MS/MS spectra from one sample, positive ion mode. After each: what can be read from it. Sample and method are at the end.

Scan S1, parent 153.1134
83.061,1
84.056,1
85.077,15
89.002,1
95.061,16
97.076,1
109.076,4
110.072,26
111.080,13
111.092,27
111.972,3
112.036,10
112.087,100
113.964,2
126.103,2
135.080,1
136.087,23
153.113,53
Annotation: Ion formula C7H13N4+; adduct and structure open. Confidence 1.00. Retention 452 s.
Peak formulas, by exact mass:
  m/z 153.113 C7H13N4+ precursor
  m/z 136.087 C7H10N3+ loss of NH3
  m/z 112.087 C5H10N3+ loss of C2H3N
  m/z 111.092 C6H11N2+ loss of CH2N2
  m/z 110.072 C5H8N3+ loss of C2H5N
  m/z 109.076 C6H9N2+ loss of CH4N2
  m/z 95.061 C5H7N2+ loss of C2H6N2
  m/z 85.077 C4H9N2+ loss of C3H4N2

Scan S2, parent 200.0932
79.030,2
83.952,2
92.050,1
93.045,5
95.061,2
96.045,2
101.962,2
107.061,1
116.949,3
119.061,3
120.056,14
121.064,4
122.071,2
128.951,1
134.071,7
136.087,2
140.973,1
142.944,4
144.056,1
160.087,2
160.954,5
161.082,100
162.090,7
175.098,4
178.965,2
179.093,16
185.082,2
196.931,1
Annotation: Tentative composition C10H10N5+. Another ion of the same compound would help confirm this. Confidence 0.72. Retention 453 s.
Peak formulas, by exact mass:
  m/z 161.082 C8H9N4+ loss of C2HN
  m/z 134.071 C7H8N3+ loss of C3H2N2
  m/z 120.056 C6H6N3+ loss of C4H4N2
  m/z 93.045 C5H5N2+

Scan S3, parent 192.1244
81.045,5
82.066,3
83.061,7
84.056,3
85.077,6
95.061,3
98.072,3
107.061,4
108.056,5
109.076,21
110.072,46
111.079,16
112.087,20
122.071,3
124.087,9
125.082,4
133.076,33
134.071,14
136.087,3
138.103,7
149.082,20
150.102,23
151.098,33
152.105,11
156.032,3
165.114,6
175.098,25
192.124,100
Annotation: Ion formula C9H14N5+; adduct and structure open. Confidence 1.00. Retention 454 s.
Peak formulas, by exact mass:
  m/z 192.124 C9H14N5+ precursor
  m/z 175.098 C9H11N4+ loss of NH3
  m/z 165.114 C8H13N4+ loss of HCN
  m/z 152.105 C7H12N4+•
  m/z 151.098 C7H11N4+ loss of C2H3N
  m/z 150.102 C8H12N3+ loss of CH2N2
  m/z 149.082 C7H9N4+ loss of C2H5N
  m/z 138.103 C7H12N3+ loss of C2H2N2
  m/z 136.087 C7H10N3+ loss of C2H4N2
  m/z 134.071 C7H8N3+ loss of C2H6N2
  m/z 133.076 C8H9N2+ loss of CH5N3
  m/z 125.082 C5H9N4+ loss of C4H5N
  m/z 124.087 C6H10N3+ loss of C3H4N2
  m/z 122.071 C6H8N3+ loss of C3H6N2
  m/z 112.087 C5H10N3+ loss of C4H4N2
  m/z 110.072 C5H8N3+ loss of C4H6N2
  m/z 109.076 C6H9N2+ loss of C3H5N3
  m/z 108.056 C5H6N3+ loss of C4H8N2
  m/z 107.061 C6H7N2+ loss of C3H7N3
  m/z 98.072 C4H8N3+ loss of C5H6N2
  m/z 95.061 C5H7N2+ loss of C4H7N3
  m/z 85.077 C4H9N2+
  m/z 84.056 C3H6N3+
  m/z 83.061 C4H7N2+
  m/z 82.066 C5H8N+
  m/z 81.045 C4H5N2+

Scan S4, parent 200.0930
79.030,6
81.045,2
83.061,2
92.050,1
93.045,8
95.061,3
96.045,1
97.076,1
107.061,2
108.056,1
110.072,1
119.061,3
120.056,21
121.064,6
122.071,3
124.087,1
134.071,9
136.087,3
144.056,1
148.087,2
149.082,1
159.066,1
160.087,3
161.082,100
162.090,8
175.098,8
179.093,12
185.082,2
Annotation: Tentative composition C10H10N5+. Another ion of the same compound would help confirm this. Confidence 0.71. Retention 472 s.
Peak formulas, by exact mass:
  m/z 161.082 C8H9N4+ loss of C2HN
  m/z 134.071 C7H8N3+ loss of C3H2N2
  m/z 120.056 C6H6N3+ loss of C4H4N2
  m/z 93.045 C5H5N2+
  m/z 79.030 C4H3N2+

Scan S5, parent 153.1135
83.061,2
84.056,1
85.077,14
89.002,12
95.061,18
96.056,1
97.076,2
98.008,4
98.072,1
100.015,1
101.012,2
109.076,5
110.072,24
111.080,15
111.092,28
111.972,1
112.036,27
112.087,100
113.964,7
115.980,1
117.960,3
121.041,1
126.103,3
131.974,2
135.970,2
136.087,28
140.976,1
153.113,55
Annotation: Ion formula C7H13N4+; adduct and structure open. Confidence 1.00. Retention 472 s.
Peak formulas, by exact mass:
  m/z 153.113 C7H13N4+ precursor
  m/z 136.087 C7H10N3+ loss of NH3
  m/z 112.087 C5H10N3+ loss of C2H3N
  m/z 111.092 C6H11N2+ loss of CH2N2
  m/z 110.072 C5H8N3+ loss of C2H5N
  m/z 109.076 C6H9N2+ loss of CH4N2
  m/z 95.061 C5H7N2+ loss of C2H6N2
  m/z 85.077 C4H9N2+ loss of C3H4N2

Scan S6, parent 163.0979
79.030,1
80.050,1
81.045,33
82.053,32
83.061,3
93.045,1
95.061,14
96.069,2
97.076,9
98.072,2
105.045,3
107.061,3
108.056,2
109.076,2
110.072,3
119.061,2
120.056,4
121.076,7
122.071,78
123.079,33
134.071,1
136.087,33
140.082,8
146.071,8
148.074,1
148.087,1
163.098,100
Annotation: Ion formula C8H11N4+; adduct and structure open. Confidence 1.00. Retention 473 s.
Peak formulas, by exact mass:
  m/z 163.098 C8H11N4+ precursor
  m/z 146.071 C8H8N3+ loss of NH3
  m/z 136.087 C7H10N3+ loss of HCN
  m/z 123.079 C6H9N3+•
  m/z 122.071 C6H8N3+ loss of C2H3N
  m/z 121.076 C7H9N2+ loss of CH2N2
  m/z 120.056 C6H6N3+ loss of C2H5N
  m/z 97.076 C5H9N2+ loss of C3H2N2
  m/z 95.061 C5H7N2+ loss of C3H4N2
  m/z 81.045 C4H5N2+ loss of C4H6N2

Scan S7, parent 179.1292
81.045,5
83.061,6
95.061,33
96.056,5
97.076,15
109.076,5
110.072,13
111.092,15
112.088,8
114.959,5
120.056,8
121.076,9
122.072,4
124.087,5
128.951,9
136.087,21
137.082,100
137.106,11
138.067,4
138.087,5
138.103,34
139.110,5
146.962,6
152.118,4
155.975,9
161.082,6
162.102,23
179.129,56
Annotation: Ion formula C9H15N4+; adduct and structure open. Confidence 0.99. Retention 474 s.
Peak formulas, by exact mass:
  m/z 179.129 C9H15N4+ precursor
  m/z 162.102 C9H12N3+ loss of NH3
  m/z 138.103 C7H12N3+ loss of C2H3N
  m/z 137.082 C6H9N4+ loss of C3H6
  m/z 136.087 C7H10N3+ loss of C2H5N
  m/z 124.087 C6H10N3+ loss of C3H5N
  m/z 122.072 C6H8N3+ loss of C3H7N
  m/z 121.076 C7H9N2+ loss of C2H6N2
  m/z 120.056 C6H6N3+ loss of C3H9N
  m/z 112.088 C5H10N3+ loss of C4H5N
  m/z 111.092 C6H11N2+ loss of C3H4N2
  m/z 110.072 C5H8N3+ loss of C4H7N
  m/z 109.076 C6H9N2+ loss of C3H6N2
  m/z 97.076 C5H9N2+ loss of C4H6N2
  m/z 96.056 C4H6N3+ loss of C5H9N
  m/z 95.061 C5H7N2+ loss of C4H8N2
  m/z 83.061 C4H7N2+ loss of C5H8N2
  m/z 81.045 C4H5N2+ loss of C5H10N2

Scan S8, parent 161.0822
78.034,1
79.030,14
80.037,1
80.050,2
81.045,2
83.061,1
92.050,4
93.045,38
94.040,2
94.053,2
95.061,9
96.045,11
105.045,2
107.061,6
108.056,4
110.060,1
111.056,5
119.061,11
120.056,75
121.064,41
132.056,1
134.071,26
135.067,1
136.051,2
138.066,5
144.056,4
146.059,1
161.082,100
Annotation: Ion formula C8H9N4+; adduct and structure open. Confidence 1.00. Possibly an in-source product of S4. Retention 474 s.
Peak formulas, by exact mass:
  m/z 161.082 C8H9N4+ precursor
  m/z 144.056 C8H6N3+ loss of NH3
  m/z 134.071 C7H8N3+ loss of HCN
  m/z 121.064 C6H7N3+•
  m/z 120.056 C6H6N3+ loss of C2H3N
  m/z 119.061 C7H7N2+ loss of CH2N2
  m/z 108.056 C5H6N3+ loss of C3H3N
  m/z 107.061 C6H7N2+ loss of C2H2N2
  m/z 95.061 C5H7N2+ loss of C3H2N2
  m/z 93.045 C5H5N2+ loss of C3H4N2
  m/z 92.050 C6H6N+ loss of C2H3N3
  m/z 79.030 C4H3N2+ loss of C4H6N2

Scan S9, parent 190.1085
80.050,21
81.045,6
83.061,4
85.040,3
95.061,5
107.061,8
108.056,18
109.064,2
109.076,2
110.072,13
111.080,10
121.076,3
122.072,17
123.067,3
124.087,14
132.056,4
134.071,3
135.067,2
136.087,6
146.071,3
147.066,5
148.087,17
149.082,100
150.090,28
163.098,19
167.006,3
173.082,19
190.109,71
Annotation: Ion formula C9H12N5+; adduct and structure open. Confidence 0.99. Retention 475 s.
Peak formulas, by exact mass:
  m/z 190.109 C9H12N5+ precursor
  m/z 173.082 C9H9N4+ loss of NH3
  m/z 163.098 C8H11N4+ loss of HCN
  m/z 150.090 C7H10N4+•
  m/z 149.082 C7H9N4+ loss of C2H3N
  m/z 148.087 C8H10N3+ loss of CH2N2
  m/z 147.066 C7H7N4+ loss of C2H5N
  m/z 136.087 C7H10N3+ loss of C2H2N2
  m/z 124.087 C6H10N3+ loss of C3H2N2
  m/z 122.072 C6H8N3+ loss of C3H4N2
  m/z 110.072 C5H8N3+ loss of C4H4N2
  m/z 108.056 C5H6N3+ loss of C4H6N2
  m/z 107.061 C6H7N2+ loss of C3H5N3
  m/z 95.061 C5H7N2+ loss of C4H5N3
  m/z 83.061 C4H7N2+
  m/z 81.045 C4H5N2+
  m/z 80.050 C5H6N+

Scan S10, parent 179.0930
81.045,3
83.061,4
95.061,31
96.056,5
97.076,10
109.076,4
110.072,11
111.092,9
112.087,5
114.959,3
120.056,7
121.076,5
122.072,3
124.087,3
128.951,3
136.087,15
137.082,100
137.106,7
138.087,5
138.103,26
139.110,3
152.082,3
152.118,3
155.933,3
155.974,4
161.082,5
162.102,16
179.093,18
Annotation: Ion formula C8H11N4O+; adduct and structure open. Confidence 0.96. Retention 477 s.
Peak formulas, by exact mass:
  m/z 179.093 C8H11N4O+ precursor
  m/z 161.082 C8H9N4+ loss of H2O
  m/z 137.082 C6H9N4+ loss of C2H2O
  m/z 136.087 C7H10N3+ loss of HNCO
  m/z 121.076 C7H9N2+ loss of CH2N2O
  m/z 120.056 C6H6N3+ loss of C2H5NO
  m/z 112.087 C5H10N3+ loss of C3HNO
  m/z 111.092 C6H11N2+ loss of C2N2O
  m/z 110.072 C5H8N3+ loss of C3H3NO
  m/z 97.076 C5H9N2+ loss of C3H2N2O
  m/z 96.056 C4H6N3+ loss of C4H5NO
  m/z 95.061 C5H7N2+ loss of C3H4N2O
  m/z 83.061 C4H7N2+ loss of C4H4N2O

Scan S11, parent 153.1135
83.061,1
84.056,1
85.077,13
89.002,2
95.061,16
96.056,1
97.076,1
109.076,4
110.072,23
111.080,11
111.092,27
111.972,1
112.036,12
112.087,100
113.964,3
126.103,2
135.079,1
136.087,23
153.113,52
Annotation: Ion formula C7H13N4+; adduct and structure open. Confidence 1.00. Retention 477 s.
Peak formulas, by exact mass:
  m/z 153.113 C7H13N4+ precursor
  m/z 136.087 C7H10N3+ loss of NH3
  m/z 112.087 C5H10N3+ loss of C2H3N
  m/z 111.092 C6H11N2+ loss of CH2N2
  m/z 110.072 C5H8N3+ loss of C2H5N
  m/z 109.076 C6H9N2+ loss of CH4N2
  m/z 95.061 C5H7N2+ loss of C2H6N2
  m/z 85.077 C4H9N2+ loss of C3H4N2

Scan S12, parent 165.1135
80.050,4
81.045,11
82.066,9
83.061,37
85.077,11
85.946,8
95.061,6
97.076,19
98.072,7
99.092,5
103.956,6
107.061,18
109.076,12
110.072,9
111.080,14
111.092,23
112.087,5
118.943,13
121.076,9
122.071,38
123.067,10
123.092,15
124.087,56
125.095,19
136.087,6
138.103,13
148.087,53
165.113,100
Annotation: Ion formula C8H13N4+; adduct and structure open. Confidence 1.00. Retention 478 s.
Peak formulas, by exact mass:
  m/z 165.113 C8H13N4+ precursor
  m/z 148.087 C8H10N3+ loss of NH3
  m/z 138.103 C7H12N3+ loss of HCN
  m/z 136.087 C7H10N3+ loss of CH3N
  m/z 124.087 C6H10N3+ loss of C2H3N
  m/z 123.092 C7H11N2+ loss of CH2N2
  m/z 123.067 C5H7N4+ loss of C3H6
  m/z 122.071 C6H8N3+ loss of C2H5N
  m/z 121.076 C7H9N2+ loss of CH4N2
  m/z 112.087 C5H10N3+ loss of C3H3N
  m/z 111.092 C6H11N2+ loss of C2H2N2
  m/z 110.072 C5H8N3+ loss of C3H5N
  m/z 109.076 C6H9N2+ loss of C2H4N2
  m/z 107.061 C6H7N2+ loss of C2H6N2
  m/z 99.092 C5H11N2+ loss of C3H2N2
  m/z 98.072 C4H8N3+ loss of C4H5N
  m/z 97.076 C5H9N2+ loss of C3H4N2
  m/z 95.061 C5H7N2+ loss of C3H6N2
  m/z 85.077 C4H9N2+ loss of C4H4N2
  m/z 83.061 C4H7N2+ loss of C4H6N2
  m/z 82.066 C5H8N+ loss of C3H5N3
  m/z 81.045 C4H5N2+ loss of C4H8N2
  m/z 80.050 C5H6N+ loss of C3H7N3

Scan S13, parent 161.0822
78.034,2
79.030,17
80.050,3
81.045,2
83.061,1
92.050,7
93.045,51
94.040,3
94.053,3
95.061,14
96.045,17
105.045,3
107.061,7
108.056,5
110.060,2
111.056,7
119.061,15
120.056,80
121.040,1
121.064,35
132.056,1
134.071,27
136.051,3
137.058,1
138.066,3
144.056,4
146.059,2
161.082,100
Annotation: Ion formula C8H9N4+; adduct and structure open. Confidence 1.00. Retention 480 s.
Peak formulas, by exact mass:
  m/z 161.082 C8H9N4+ precursor
  m/z 144.056 C8H6N3+ loss of NH3
  m/z 134.071 C7H8N3+ loss of HCN
  m/z 121.064 C6H7N3+•
  m/z 120.056 C6H6N3+ loss of C2H3N
  m/z 119.061 C7H7N2+ loss of CH2N2
  m/z 108.056 C5H6N3+ loss of C3H3N
  m/z 107.061 C6H7N2+ loss of C2H2N2
  m/z 95.061 C5H7N2+ loss of C3H2N2
  m/z 93.045 C5H5N2+ loss of C3H4N2
  m/z 92.050 C6H6N+ loss of C2H3N3
  m/z 79.030 C4H3N2+ loss of C4H6N2

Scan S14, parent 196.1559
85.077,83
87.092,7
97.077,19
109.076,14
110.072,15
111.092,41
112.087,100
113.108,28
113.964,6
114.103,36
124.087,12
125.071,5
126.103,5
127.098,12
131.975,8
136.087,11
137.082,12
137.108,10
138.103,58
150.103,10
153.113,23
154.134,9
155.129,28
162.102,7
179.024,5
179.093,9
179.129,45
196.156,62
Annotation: Ion formula C9H18N5+; adduct and structure open. Confidence 0.98. Retention 480 s.
Peak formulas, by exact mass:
  m/z 196.156 C9H18N5+ precursor
  m/z 179.129 C9H15N4+ loss of NH3
  m/z 155.129 C7H15N4+ loss of C2H3N
  m/z 154.134 C8H16N3+ loss of CH2N2
  m/z 153.113 C7H13N4+ loss of C2H5N
  m/z 150.103 C8H12N3+ loss of CH6N2
  m/z 138.103 C7H12N3+ loss of C2H6N2
  m/z 137.108 C8H13N2+ loss of CH5N3
  m/z 137.082 C6H9N4+ loss of C3H9N
  m/z 136.087 C7H10N3+ loss of C2H8N2
  m/z 127.098 C5H11N4+ loss of C4H7N
  m/z 126.103 C6H12N3+ loss of C3H6N2
  m/z 124.087 C6H10N3+ loss of C3H8N2
  m/z 114.103 C5H12N3+ loss of C4H6N2
  m/z 113.108 C6H13N2+ loss of C3H5N3
  m/z 112.087 C5H10N3+ loss of C4H8N2
  m/z 111.092 C6H11N2+ loss of C3H7N3
  m/z 110.072 C5H8N3+ loss of C4H10N2
  m/z 109.076 C6H9N2+ loss of C3H9N3
  m/z 97.077 C5H9N2+ loss of C4H9N3
  m/z 87.092 C4H11N2+
  m/z 85.077 C4H9N2+

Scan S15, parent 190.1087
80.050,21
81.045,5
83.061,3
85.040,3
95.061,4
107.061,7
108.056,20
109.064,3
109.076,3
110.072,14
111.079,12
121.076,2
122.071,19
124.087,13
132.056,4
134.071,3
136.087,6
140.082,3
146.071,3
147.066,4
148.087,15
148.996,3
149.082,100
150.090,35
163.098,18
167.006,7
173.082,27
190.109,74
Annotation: Ion formula C9H12N5+; adduct and structure open. Confidence 0.99. Retention 481 s.
Peak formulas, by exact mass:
  m/z 190.109 C9H12N5+ precursor
  m/z 173.082 C9H9N4+ loss of NH3
  m/z 163.098 C8H11N4+ loss of HCN
  m/z 150.090 C7H10N4+•
  m/z 149.082 C7H9N4+ loss of C2H3N
  m/z 148.087 C8H10N3+ loss of CH2N2
  m/z 147.066 C7H7N4+ loss of C2H5N
  m/z 136.087 C7H10N3+ loss of C2H2N2
  m/z 124.087 C6H10N3+ loss of C3H2N2
  m/z 122.071 C6H8N3+ loss of C3H4N2
  m/z 110.072 C5H8N3+ loss of C4H4N2
  m/z 108.056 C5H6N3+ loss of C4H6N2
  m/z 107.061 C6H7N2+ loss of C3H5N3
  m/z 95.061 C5H7N2+ loss of C4H5N3
  m/z 81.045 C4H5N2+
  m/z 80.050 C5H6N+

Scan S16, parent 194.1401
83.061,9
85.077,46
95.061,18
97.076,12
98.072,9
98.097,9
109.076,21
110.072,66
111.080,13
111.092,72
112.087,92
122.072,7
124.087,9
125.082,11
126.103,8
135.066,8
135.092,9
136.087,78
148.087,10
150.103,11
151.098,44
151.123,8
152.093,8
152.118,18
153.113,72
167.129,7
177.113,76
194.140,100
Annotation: Ion formula C9H16N5+; adduct and structure open. Confidence 1.00. Retention 481 s.
Peak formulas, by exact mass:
  m/z 194.140 C9H16N5+ precursor
  m/z 167.129 C8H15N4+ loss of HCN
  m/z 153.113 C7H13N4+ loss of C2H3N
  m/z 152.118 C8H14N3+ loss of CH2N2
  m/z 152.093 C6H10N5+ loss of C3H6
  m/z 151.098 C7H11N4+ loss of C2H5N
  m/z 150.103 C8H12N3+ loss of CH4N2
  m/z 148.087 C8H10N3+ loss of CH6N2
  m/z 136.087 C7H10N3+ loss of C2H6N2
  m/z 135.092 C8H11N2+ loss of CH5N3
  m/z 135.066 C6H7N4+ loss of C3H9N
  m/z 126.103 C6H12N3+ loss of C3H4N2
  m/z 125.082 C5H9N4+ loss of C4H7N
  m/z 124.087 C6H10N3+ loss of C3H6N2
  m/z 122.072 C6H8N3+ loss of C3H8N2
  m/z 112.087 C5H10N3+ loss of C4H6N2
  m/z 111.092 C6H11N2+ loss of C3H5N3
  m/z 110.072 C5H8N3+ loss of C4H8N2
  m/z 109.076 C6H9N2+ loss of C3H7N3
  m/z 98.097 C6H12N+ loss of C3H4N4
  m/z 98.072 C4H8N3+ loss of C5H8N2
  m/z 97.076 C5H9N2+ loss of C4H7N3
  m/z 95.061 C5H7N2+ loss of C4H9N3
  m/z 85.077 C4H9N2+
  m/z 83.061 C4H7N2+

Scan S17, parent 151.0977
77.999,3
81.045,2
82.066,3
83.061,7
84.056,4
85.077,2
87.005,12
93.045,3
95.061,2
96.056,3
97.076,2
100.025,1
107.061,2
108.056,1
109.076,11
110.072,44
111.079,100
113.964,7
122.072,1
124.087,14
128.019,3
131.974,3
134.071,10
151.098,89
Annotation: Ion formula C7H11N4+; adduct and structure open. Confidence 0.99. Retention 485 s.
Peak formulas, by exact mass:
  m/z 151.098 C7H11N4+ precursor
  m/z 134.071 C7H8N3+ loss of NH3
  m/z 124.087 C6H10N3+ loss of HCN
  m/z 110.072 C5H8N3+ loss of C2H3N
  m/z 109.076 C6H9N2+ loss of CH2N2
  m/z 84.056 C3H6N3+ loss of C4H5N
  m/z 83.061 C4H7N2+ loss of C3H4N2

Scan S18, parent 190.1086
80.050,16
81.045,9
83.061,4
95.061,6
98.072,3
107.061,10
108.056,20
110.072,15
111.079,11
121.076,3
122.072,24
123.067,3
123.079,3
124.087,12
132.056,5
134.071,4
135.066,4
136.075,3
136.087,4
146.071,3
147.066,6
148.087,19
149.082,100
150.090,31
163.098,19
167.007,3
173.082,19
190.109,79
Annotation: Ion formula C9H12N5+; adduct and structure open. Confidence 0.99. Retention 500 s.
Peak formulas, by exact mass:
  m/z 190.109 C9H12N5+ precursor
  m/z 173.082 C9H9N4+ loss of NH3
  m/z 163.098 C8H11N4+ loss of HCN
  m/z 150.090 C7H10N4+•
  m/z 149.082 C7H9N4+ loss of C2H3N
  m/z 148.087 C8H10N3+ loss of CH2N2
  m/z 147.066 C7H7N4+ loss of C2H5N
  m/z 136.087 C7H10N3+ loss of C2H2N2
  m/z 134.071 C7H8N3+ loss of C2H4N2
  m/z 132.056 C7H6N3+ loss of C2H6N2
  m/z 124.087 C6H10N3+ loss of C3H2N2
  m/z 122.072 C6H8N3+ loss of C3H4N2
  m/z 110.072 C5H8N3+ loss of C4H4N2
  m/z 108.056 C5H6N3+ loss of C4H6N2
  m/z 107.061 C6H7N2+ loss of C3H5N3
  m/z 95.061 C5H7N2+ loss of C4H5N3
  m/z 83.061 C4H7N2+
  m/z 81.045 C4H5N2+
  m/z 80.050 C5H6N+

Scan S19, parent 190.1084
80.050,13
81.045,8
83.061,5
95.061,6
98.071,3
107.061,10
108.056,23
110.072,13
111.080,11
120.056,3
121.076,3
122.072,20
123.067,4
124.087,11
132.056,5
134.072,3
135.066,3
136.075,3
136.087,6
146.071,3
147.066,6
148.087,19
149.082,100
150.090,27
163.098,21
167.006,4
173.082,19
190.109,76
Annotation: Ion formula C9H12N5+; adduct and structure open. Confidence 0.99. Retention 506 s.
Peak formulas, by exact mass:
  m/z 190.109 C9H12N5+ precursor
  m/z 173.082 C9H9N4+ loss of NH3
  m/z 163.098 C8H11N4+ loss of HCN
  m/z 150.090 C7H10N4+•
  m/z 149.082 C7H9N4+ loss of C2H3N
  m/z 148.087 C8H10N3+ loss of CH2N2
  m/z 147.066 C7H7N4+ loss of C2H5N
  m/z 136.087 C7H10N3+ loss of C2H2N2
  m/z 132.056 C7H6N3+ loss of C2H6N2
  m/z 124.087 C6H10N3+ loss of C3H2N2
  m/z 122.072 C6H8N3+ loss of C3H4N2
  m/z 110.072 C5H8N3+ loss of C4H4N2
  m/z 108.056 C5H6N3+ loss of C4H6N2
  m/z 107.061 C6H7N2+ loss of C3H5N3
  m/z 95.061 C5H7N2+ loss of C4H5N3
  m/z 83.061 C4H7N2+
  m/z 81.045 C4H5N2+
  m/z 80.050 C5H6N+

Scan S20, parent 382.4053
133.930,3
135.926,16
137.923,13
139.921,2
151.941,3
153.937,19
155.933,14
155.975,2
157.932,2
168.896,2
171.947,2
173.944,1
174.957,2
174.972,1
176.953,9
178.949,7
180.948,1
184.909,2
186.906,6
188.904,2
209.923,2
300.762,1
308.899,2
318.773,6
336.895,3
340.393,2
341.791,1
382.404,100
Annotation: Unknown. Retention 510 s.

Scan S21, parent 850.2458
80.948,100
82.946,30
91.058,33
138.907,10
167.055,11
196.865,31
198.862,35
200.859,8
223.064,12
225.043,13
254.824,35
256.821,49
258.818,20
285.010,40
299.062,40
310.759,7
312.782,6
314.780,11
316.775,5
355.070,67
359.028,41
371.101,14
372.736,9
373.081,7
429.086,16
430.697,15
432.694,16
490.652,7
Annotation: Unassigned. Retention 511 s.

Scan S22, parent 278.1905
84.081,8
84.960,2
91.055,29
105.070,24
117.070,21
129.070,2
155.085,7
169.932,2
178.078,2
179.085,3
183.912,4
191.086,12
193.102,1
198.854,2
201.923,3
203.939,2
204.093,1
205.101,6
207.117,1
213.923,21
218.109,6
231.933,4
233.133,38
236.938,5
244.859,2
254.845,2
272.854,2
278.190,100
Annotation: Ion formula C20H24N+; adduct and structure open. Likely class: Dibenzocycloheptenes. Confidence 1.00. Retention 515 s.
Peak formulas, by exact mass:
  m/z 278.190 C20H24N+ precursor
  m/z 233.133 C18H17+ loss of C2H7N
  m/z 218.109 C17H14+•
  m/z 205.101 C16H13+ loss of C4H11N
  m/z 191.086 C15H11+ loss of C5H13N
  m/z 179.085 C14H11+ loss of C6H13N
  m/z 155.085 C12H11+
  m/z 129.070 C10H9+
  m/z 117.070 C9H9+
  m/z 105.070 C8H9+
  m/z 91.055 C7H7+
  m/z 84.081 C5H10N+

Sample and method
Mass spectrometer: Q Exactive
Preparation in this study: PPL solid-phase extracts of seawater, native spray infusion with iron addition, Q Exactive mass spectrometer.
Method: native spray with iron addition, Q Exactive
Run type: pooled QC
Dataset: CCE 2017 Functional Metabolomics (Native Spray - Iron Addition)
